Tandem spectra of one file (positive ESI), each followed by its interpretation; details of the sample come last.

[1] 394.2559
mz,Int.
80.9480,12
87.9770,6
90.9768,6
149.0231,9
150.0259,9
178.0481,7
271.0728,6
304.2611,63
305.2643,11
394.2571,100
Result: No confident match or formula. RT = 5.2 min

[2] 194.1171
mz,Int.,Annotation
89.0598,3,
95.0491,3,C6H7O+ (loss of C5H9NO)
107.0492,3,C7H7O+ (loss of C4H9NO)
111.9681,2,
135.0439,52,C8H7O2+ (loss of C3H9N)
135.0914,1,
136.0475,5,
136.0863,3,
149.0593,2,
152.0813,3,
152.1178,2,
167.0704,4,
176.0818,2,
194.1172,100,C11H16NO2+ (precursor)
Result: Composition C11H16NO2+; not identified further. Confidence 0.99. RT = 5.2 min

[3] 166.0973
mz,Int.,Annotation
83.0604,6,C4H7N2+ (loss of C4H5NO)
84.0444,4,
84.9597,6,
107.0602,2,
124.0869,100,C6H10N3+ (loss of C2H2O)
125.0708,8,C6H9N2O+ (loss of C2H3N)
125.0820,6,
125.0903,6,
148.0868,6,C8H10N3+ (loss of H2O)
166.0973,35,C8H12N3O+ (precursor)
Result: Composition C8H12N3O+; not identified further. Confidence 0.99. RT = 5.3 min

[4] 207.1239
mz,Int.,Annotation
80.9479,8,
83.0605,17,C4H7N2+
84.9597,14,
115.9640,25,
124.0868,25,C6H10N3+ (loss of C4H5NO)
133.9748,6,
148.0868,30,C8H10N3+ (loss of C2H5NO)
149.0596,11,
149.0710,6,C8H9N2O+ (loss of C2H6N2)
165.1134,100,C8H13N4+ (loss of C2H2O)
166.0975,31,C8H12N3O+ (loss of C2H3N)
166.1167,9,
190.0975,6,C10H12N3O+ (loss of NH3)
207.1241,34,C10H15N4O+ (precursor)
Result: Composition C10H15N4O+; not identified further. Confidence 0.95. RT = 5.3 min

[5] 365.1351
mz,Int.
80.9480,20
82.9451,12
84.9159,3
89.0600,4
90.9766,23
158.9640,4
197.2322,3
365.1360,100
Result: Not annotated. RT = 5.3 min

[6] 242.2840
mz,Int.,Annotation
85.1013,15,C6H13+
86.1045,1,
131.9740,1,
159.9687,1,
177.9798,1,
184.8885,2,
242.2841,100,C16H36N+ (precursor)
Result: Composition C16H36N+; not identified further. Class: Organonitrogen compounds. Confidence 1.00. RT = 5.3 min

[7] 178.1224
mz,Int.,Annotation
91.0542,13,C7H7+ (loss of C4H9NO)
119.0491,48,C8H7O+ (loss of C3H9N)
120.0523,4,
136.0870,1,
178.1225,100,C11H16NO+ (precursor)
Result: Composition C11H16NO+; not identified further. Confidence 1.00. RT = 5.3 min

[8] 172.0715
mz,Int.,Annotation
83.0856,2,
87.0189,2,
89.0709,12,C3H9N2O+ (loss of C3HNO2)
90.9031,4,
100.1120,25,
101.1152,2,
113.0346,3,
128.1431,5,
130.0610,100,C4H8N3O2+ (loss of C2H2O)
131.0651,4,
131.9298,7,
149.9403,13,
172.0716,4,C6H10N3O3+ (precursor)
Result: Likely formula C6H9N3O3 ([M+H]+, ion C6H10N3O3+). Confidence 0.92. RT = 5.3 min

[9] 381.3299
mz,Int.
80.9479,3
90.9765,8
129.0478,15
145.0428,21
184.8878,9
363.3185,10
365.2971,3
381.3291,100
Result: No annotation. RT = 5.3 min

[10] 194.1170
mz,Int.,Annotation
89.0597,2,
95.0491,5,C6H7O+ (loss of C5H9NO)
107.0491,4,C7H7O+ (loss of C4H9NO)
111.9681,2,
124.0866,2,
135.0439,53,C8H7O2+ (loss of C3H9N)
135.0657,2,
135.0913,3,
136.0473,6,
136.0864,5,
149.0595,3,C9H9O2+ (loss of C2H7N)
152.0814,4,
167.0700,7,
194.1171,100,C11H16NO2+ (precursor)
Result: Composition C11H16NO2+; not identified further. Confidence 0.98. RT = 5.3 min

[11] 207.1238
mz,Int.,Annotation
80.9479,4,
83.0605,16,C4H7N2+
115.9640,26,
124.0868,24,C6H10N3+ (loss of C4H5NO)
125.0707,4,C6H9N2O+ (loss of C4H6N2)
133.9745,7,
148.0868,28,C8H10N3+ (loss of C2H5NO)
149.0595,6,
149.0710,6,C8H9N2O+ (loss of C2H6N2)
165.1135,100,C8H13N4+ (loss of C2H2O)
166.0974,30,C8H12N3O+ (loss of C2H3N)
166.1165,9,
190.0972,5,C10H12N3O+ (loss of NH3)
207.1242,30,C10H15N4O+ (precursor)
Result: Composition C10H15N4O+; not identified further. Confidence 0.95. RT = 5.4 min

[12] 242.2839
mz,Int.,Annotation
85.1012,15,C6H13+
86.1046,1,
90.9766,1,
131.9743,1,
159.9685,1,
174.9793,1,
177.9798,1,
184.8889,4,
208.8832,1,
242.2841,100,C16H36N+ (precursor)
Result: Composition C16H36N+; not identified further. Confidence 0.96. RT = 5.4 min

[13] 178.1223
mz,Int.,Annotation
91.0542,13,C7H7+ (loss of C4H9NO)
92.0577,1,
119.0491,47,C8H7O+ (loss of C3H9N)
120.0523,5,
136.0868,2,
153.9372,1,
178.1224,100,C11H16NO+ (precursor)
Result: Composition C11H16NO+; not identified further. Confidence 0.96. RT = 5.4 min

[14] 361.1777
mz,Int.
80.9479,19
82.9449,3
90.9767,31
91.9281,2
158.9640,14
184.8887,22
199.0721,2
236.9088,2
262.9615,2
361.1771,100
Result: Unknown. RT = 5.4 min

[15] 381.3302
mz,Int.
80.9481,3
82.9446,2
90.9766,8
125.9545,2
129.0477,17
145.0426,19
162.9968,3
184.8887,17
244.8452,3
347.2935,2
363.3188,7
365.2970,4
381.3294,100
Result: Unassigned. RT = 5.4 min

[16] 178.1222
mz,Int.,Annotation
91.0542,13,C7H7+ (loss of C4H9NO)
92.0574,1,
119.0490,48,C8H7O+ (loss of C3H9N)
120.0523,4,
136.0867,3,
153.9371,1,
178.1224,100,C11H16NO+ (precursor)
Result: Composition C11H16NO+; not identified further. Confidence 0.96. RT = 5.5 min

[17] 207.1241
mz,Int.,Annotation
83.0605,17,C4H7N2+
84.0445,5,C4H6NO+
115.9641,12,
124.0869,24,C6H10N3+ (loss of C4H5NO)
125.0709,4,
133.9746,3,
148.0869,29,C8H10N3+ (loss of C2H5NO)
149.0711,7,C8H9N2O+ (loss of C2H6N2)
150.0663,3,
165.1136,100,C8H13N4+ (loss of C2H2O)
166.0976,30,C8H12N3O+ (loss of C2H3N)
166.1168,9,
190.0975,4,
207.1243,30,C10H15N4O+ (precursor)
Result: Composition C10H15N4O+; not identified further. Confidence 0.95. RT = 5.6 min

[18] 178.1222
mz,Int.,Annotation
88.0217,1,
91.0542,14,C7H7+ (loss of C4H9NO)
95.0605,1,
119.0492,45,C8H7O+ (loss of C3H9N)
120.0525,4,
126.0661,3,
136.0867,5,
137.0708,2,
137.0820,2,
137.1071,1,
138.0659,2,
153.9368,2,
161.0712,1,
178.1225,100,C11H16NO+ (precursor)
Result: Composition C11H16NO+; not identified further. Confidence 0.96. RT = 5.6 min

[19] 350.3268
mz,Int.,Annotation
85.1013,27,C6H13+
89.0598,100,
107.0706,5,C4H11O3+
108.8690,4,
133.0856,21,
151.0965,100,C6H15O4+
152.0992,5,
179.0920,8,
250.9546,5,
304.2606,8,
307.7787,4,
333.2981,6,
Result: Likely formula C19H40O4 ([M+NH4]+, ion C19H44NO4+). Class: Organooxygen compounds. Confidence 0.96. RT = 5.6 min.
Candidates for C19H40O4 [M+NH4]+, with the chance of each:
  2-[2-(2-tridecoxyethoxy)ethoxy]ethanol, CCCCCCCCCCCCCOCCOCCOCCO 30%
  other 70%

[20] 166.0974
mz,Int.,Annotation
83.0605,4,C4H7N2+ (loss of C4H5NO)
84.0445,8,C4H6NO+ (loss of C4H6N2)
85.0397,4,
124.0869,100,C6H10N3+ (loss of C2H2O)
125.0708,9,C6H9N2O+ (loss of C2H3N)
125.0820,6,
125.0903,6,
148.0868,4,C8H10N3+ (loss of H2O)
149.0711,4,C8H9N2O+ (loss of NH3)
166.0975,39,C8H12N3O+ (precursor)
Result: Composition C8H12N3O+; not identified further. Confidence 0.99. RT = 5.6 min

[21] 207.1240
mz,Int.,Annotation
83.0605,16,C4H7N2+
84.0445,4,C4H6NO+
115.9642,6,
124.0870,23,C6H10N3+ (loss of C4H5NO)
125.0711,3,
148.0869,24,C8H10N3+ (loss of C2H5NO)
149.0712,7,C8H9N2O+ (loss of C2H6N2)
150.0662,2,
165.1136,100,C8H13N4+ (loss of C2H2O)
166.0975,26,C8H12N3O+ (loss of C2H3N)
166.1167,8,
167.1013,2,
190.0977,2,
207.1244,25,C10H15N4O+ (precursor)
Result: Composition C10H15N4O+; not identified further. Confidence 0.95. RT = 5.7 min

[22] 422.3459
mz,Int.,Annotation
85.1013,25,C6H13+
89.0598,89,
107.0703,5,C4H11O3+
133.0860,45,
149.0241,3,
151.0966,5,C6H15O4+
156.1384,45,C9H18NO+
177.1117,10,
195.1229,100,C8H19O5+
196.1259,5,
205.1065,4,C9H17O5+
223.1180,15,C9H19O6+
377.3283,18,
378.3317,3,
Result: Composition C22H48NO6+; not identified further. Class: Carboxylic acids and derivatives. Confidence 0.98. RT = 5.7 min

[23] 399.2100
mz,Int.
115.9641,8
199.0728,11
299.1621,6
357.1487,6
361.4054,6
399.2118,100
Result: Not annotated. RT = 5.7 min

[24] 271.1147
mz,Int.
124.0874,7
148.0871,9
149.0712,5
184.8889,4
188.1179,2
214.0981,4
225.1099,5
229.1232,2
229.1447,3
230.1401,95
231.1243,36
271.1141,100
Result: Unassigned. RT = 5.7 min

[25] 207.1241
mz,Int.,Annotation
83.0605,18,C4H7N2+
84.0445,5,C4H6NO+
115.9641,31,
124.0869,25,C6H10N3+ (loss of C4H5NO)
125.0706,5,C6H9N2O+ (loss of C4H6N2)
133.9746,9,
148.0869,30,C8H10N3+ (loss of C2H5NO)
149.0708,8,C8H9N2O+ (loss of C2H6N2)
150.0663,5,C7H8N3O+ (loss of C3H7N)
165.1136,100,C8H13N4+ (loss of C2H2O)
166.0975,37,C8H12N3O+ (loss of C2H3N)
166.1166,9,
190.0972,5,C10H12N3O+ (loss of NH3)
207.1245,33,C10H15N4O+ (precursor)
Result: Composition C10H15N4O+; not identified further. Confidence 0.95. RT = 5.8 min

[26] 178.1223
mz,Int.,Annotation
91.0542,14,C7H7+ (loss of C4H9NO)
92.0575,1,
119.0491,49,C8H7O+ (loss of C3H9N)
120.0524,5,
136.0867,2,
137.1071,1,
178.1223,100,C11H16NO+ (precursor)
Result: Composition C11H16NO+; not identified further. Confidence 0.96. RT = 5.8 min

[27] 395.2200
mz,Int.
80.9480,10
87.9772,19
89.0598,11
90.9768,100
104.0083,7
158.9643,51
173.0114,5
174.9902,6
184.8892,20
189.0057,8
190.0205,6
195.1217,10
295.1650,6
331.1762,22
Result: No confident match or formula. RT = 5.8 min

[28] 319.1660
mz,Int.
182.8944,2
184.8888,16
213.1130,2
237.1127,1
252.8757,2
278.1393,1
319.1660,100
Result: Unassigned. RT = 5.8 min

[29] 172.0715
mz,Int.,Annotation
89.0710,9,C3H9N2O+ (loss of C3HNO2)
90.9031,3,
100.1120,20,
101.0709,2,
113.0343,2,
128.1433,5,
130.0610,100,C4H8N3O2+ (loss of C2H2O)
131.0650,5,
131.0808,3,
131.9297,5,
149.9402,10,
172.0717,5,C6H10N3O3+ (precursor)
Result: Likely formula C6H9N3O3 ([M+H]+, ion C6H10N3O3+). Confidence 0.92. RT = 5.8 min

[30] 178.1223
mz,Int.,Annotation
91.0542,14,C7H7+ (loss of C4H9NO)
119.0490,47,C8H7O+ (loss of C3H9N)
120.0524,5,
135.9262,2,
136.0866,1,
137.9227,1,
153.9369,4,
155.9333,2,
155.9747,1,
178.1224,100,C11H16NO+ (precursor)
Result: Composition C11H16NO+; not identified further. Confidence 1.00. RT = 5.9 min

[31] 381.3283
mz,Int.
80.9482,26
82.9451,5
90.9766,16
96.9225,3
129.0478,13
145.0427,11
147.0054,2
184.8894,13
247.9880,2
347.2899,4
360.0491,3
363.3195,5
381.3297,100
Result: Not annotated. RT = 5.9 min

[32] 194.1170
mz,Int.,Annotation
89.0596,2,
95.0491,2,C6H7O+ (loss of C5H9NO)
107.0491,4,C7H7O+ (loss of C4H9NO)
135.0439,55,C8H7O2+ (loss of C3H9N)
135.0658,2,
135.0915,2,
136.0471,5,
136.0866,4,
151.0977,2,
152.0816,3,
152.1178,2,
167.0699,2,
176.0822,2,
194.1172,100,C11H16NO2+ (precursor)
Result: Composition C11H16NO2+; not identified further. Confidence 0.99. RT = 5.9 min

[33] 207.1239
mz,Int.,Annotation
80.9479,10,
83.0605,16,C4H7N2+
84.9597,11,
115.9640,84,
124.0868,24,C6H10N3+ (loss of C4H5NO)
133.9745,24,
148.0868,27,C8H10N3+ (loss of C2H5NO)
149.0596,11,
165.1134,100,C8H13N4+ (loss of C2H2O)
165.9910,7,
166.0976,32,C8H12N3O+ (loss of C2H3N)
166.1167,8,
184.0013,11,
207.1241,30,C10H15N4O+ (precursor)
Result: Composition C10H15N4O+; not identified further. Confidence 0.95. RT = 6.0 min

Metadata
Instrument: Q Exactive
Study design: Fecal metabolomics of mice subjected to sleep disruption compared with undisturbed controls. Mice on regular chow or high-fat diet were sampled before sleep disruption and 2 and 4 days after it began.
Run type: blank
Project: ONR MouseStudy
MassIVE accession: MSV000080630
